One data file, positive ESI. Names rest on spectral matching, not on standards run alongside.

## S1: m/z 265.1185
84.044  4 C4H6NO+ (C9H11NO3 lost) / 91.054  1 C7H7+ (C6H10N2O4 lost) / 129.066  13 C5H9N2O2+ (C8H8O2 lost) / 130.050  100 C5H8NO3+ (C8H9NO lost) / 136.076  6 C8H10NO+ (C5H7NO3 lost) / 147.076  6 C5H11N2O3+ (C8H6O lost) / 219.113  4 / 220.097  2 / 247.108  47 C13H15N2O3+ (H2O lost) / 248.092  91 C13H14NO4+ (NH3 lost)
Annotation: Formula C13H16N2O4, ion [M+H]+. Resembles Phenylacetylglutamine (NC(=O)CCC(NC(=O)Cc1ccccc1)C(=O)O) but not peak for peak; possibly an isomer. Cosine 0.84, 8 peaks. Observed at 4.9 min.

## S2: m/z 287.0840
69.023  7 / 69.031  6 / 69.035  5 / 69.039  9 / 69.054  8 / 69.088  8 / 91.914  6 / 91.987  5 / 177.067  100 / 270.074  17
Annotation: Unassigned. Observed at 5.0 min.

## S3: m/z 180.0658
68.990  10 / 69.005  13 / 69.009  10 / 69.027  21 / 69.037  10 / 91.890  10 / 91.897  13 / 105.033  100 C7H5O+ (C2H5NO2 lost) / 143.048  11 / 162.055  23 C9H8NO2+ (H2O lost)
Annotation: Ion C9H10NO3+, likely [M+H]+ of C9H9NO3; structure open. Observed at 6.5 min.
Chance of each structure for C9H9NO3 [M+H]+: Hippuric acid, O=C(O)CNC(=O)c1ccccc1 21%; something else 79%

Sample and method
Species: Homo sapiens
Mass spectrometer: LTQ Orbitrap
Time: 120 min
Material: urine
Method: positive ionization, DDA, LTQ Orbitrap
Treatment: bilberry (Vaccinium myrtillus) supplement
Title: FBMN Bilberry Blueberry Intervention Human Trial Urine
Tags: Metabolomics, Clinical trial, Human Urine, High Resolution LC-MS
